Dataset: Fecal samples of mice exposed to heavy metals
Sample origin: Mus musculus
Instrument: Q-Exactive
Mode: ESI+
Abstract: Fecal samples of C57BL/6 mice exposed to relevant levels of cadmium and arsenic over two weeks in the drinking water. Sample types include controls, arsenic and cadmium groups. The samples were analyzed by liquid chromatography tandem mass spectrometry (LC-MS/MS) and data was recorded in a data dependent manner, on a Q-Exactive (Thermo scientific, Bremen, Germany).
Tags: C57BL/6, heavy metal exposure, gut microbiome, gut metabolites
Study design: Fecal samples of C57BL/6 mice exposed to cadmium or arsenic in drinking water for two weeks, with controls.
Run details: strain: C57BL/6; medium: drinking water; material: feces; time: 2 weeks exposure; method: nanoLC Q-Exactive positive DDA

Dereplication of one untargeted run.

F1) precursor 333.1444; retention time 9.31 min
over 25%: 287.139 [C16H19N2O3+],245.045 [C13H9O5+],190.123 [C12H16NO+],84.081 [C5H10N+],82.066 [C5H8N+]
5 to 25%: 333.146 [C17H21N2O5+ precursor],316.119 [C17H18NO5+],269.129 [C16H17N2O2+],245.103,173.129,130.087 [C6H12NO2+],116.071 [C5H10NO2+],110.072,86.097 [C5H12N+],72.082 [C4H10N+],70.066 [C4H8N+]
up to 5%: 288.145,270.111,252.102,188.071 [C11H10NO2+],144.081 [C10H10N+],137.060,124.076,120.081,120.012
Formula only (level 4): ion C17H21N2O5+; adduct uncertain.

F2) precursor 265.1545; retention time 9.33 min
over 25%: 120.081 [C8H10N+ phenylalanine immonium],72.082 [C4H10N+]
5 to 25%: 166.086 [C9H12NO2+],55.055
up to 5%: 219.121,122.072,84.081
C14H20N2O3, seen as [M+H]+. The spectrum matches Valylphenylalanine, NC(C(O)=NC(Cc1ccccc1)C(=O)O)C(C)C (MSI level 2). Class: Organic acids and derivatives > Carboxylic acids and derivatives.

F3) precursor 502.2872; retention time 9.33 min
over 25%: 201.124 [C9H17N2O3+],86.097 [C5H12N+],72.081 [C4H10N+],70.066 [C4H8N+]
5 to 25%: 272.161 [C12H22N3O4+],272.125 [C11H18N3O5+],244.129 [C10H18N3O4+],231.171 [C11H23N2O3+],229.119 [C10H17N2O4+],215.139 [C10H19N2O3+],187.144 [C9H19N2O2+],175.107,173.056 [C6H9N2O4+],157.097 [C7H13N2O2+],129.103 [C6H13N2O+],116.071 [C5H10NO2+],110.072 [C5H8N3+],84.081 [C5H10N+]
up to 5%: 319.075,185.165,173.129,156.076,147.077,143.118 [C7H15N2O+],130.087,128.071 [C6H10NO2+],120.081,118.087 [C5H12NO2+],114.103,100.051,84.045,55.055
Likely formula C22H39N5O8 ([M+H]+, ion C22H40N5O8+).

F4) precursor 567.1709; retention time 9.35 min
over 25%: 393.089,381.097,363.071 [C17H15O9+],351.086,345.061 [C17H13O8+],333.061 [C16H13O8+],327.050 [C17H11O7+],315.050 [C16H11O7+],309.061 [C14H13O8+],297.076 [C17H13O5+],297.040 [C16H9O6+],291.050 [C14H11O7+],285.040 [C15H9O6+],273.040 [C14H9O6+],261.039 [C13H9O6+],231.029 [C12H7O5+],219.029 [C11H7O5+]
5 to 25%: 447.108 [C25H19O8+],417.097 [C24H17O7+],411.103,405.097 [C23H17O7+],375.071 [C18H15O9+],357.061 [C18H13O8+],339.082,327.087 [C18H15O6+],325.071 [C18H13O6+],321.061 [C15H13O8+],303.050 [C15H11O7+],279.050 [C13H11O7+],249.039 [C12H9O6+],243.029 [C13H7O5+],237.040 [C11H9O6+],207.029 [C10H7O5+],195.029 [C9H7O5+],147.044 [C9H7O2+],70.066
Likely formula C26H30O14 ([M+H]+, ion C26H31O14+). Class: Flavonoids.
Structure candidates for C26H30O14 [M+H]+, most likely first: 0.20 O=C1CC(c2ccc(O)cc2)Oc2c1c(O)c(C1OC(CO)C(O)C(O)C1O)c(O)c2C1OCC(O)C(O)C1O | 0.11 O=C1CC(c2ccc(O)cc2)Oc2c1c(O)c(C1OCC(O)C(O)C1O)c(O)c2C1OC(CO)C(O)C(O)C1O | 0.69 none of these

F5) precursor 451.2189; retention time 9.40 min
over 25%: 235.108 [C12H15N2O3+],177.103 [C10H13N2O+],171.113 [C8H15N2O2+],166.087 [C9H12NO2+],143.118 [C7H15N2O+],120.081 [C8H10N+],86.097 [C5H12N+],84.081 [C5H10N+],70.066 [C4H8N+]
5 to 25%: 405.116,334.087,281.113 [C13H17N2O5+],263.103 [C13H15N2O4+],247.129 [C10H19N2O5+],246.076 [C13H12NO4+],239.175 [C13H23N2O2+],229.119 [C10H17N2O4+],221.093 [C11H13N2O3+],212.091,208.060,205.098 [C11H13N2O2+],201.124 [C9H17N2O3+],200.071 [C12H10NO2+],187.108 [C8H15N2O3+],156.139 [C9H18NO+],156.077 [C6H10N3O2+],136.076 [C8H10NO+],132.102 [C6H14NO2+],130.087 [C6H12NO2+],128.071 [C6H10NO2+],123.056 [C6H7N2O+],116.071 [C5H10NO2+],110.072 [C5H8N3+],88.040 [C3H6NO2+],84.045 [C4H6NO+],72.082 [C4H10N+]
Likely formula C21H30N4O7 ([M+H]+, ion C21H31N4O7+). Class: Polypeptides.
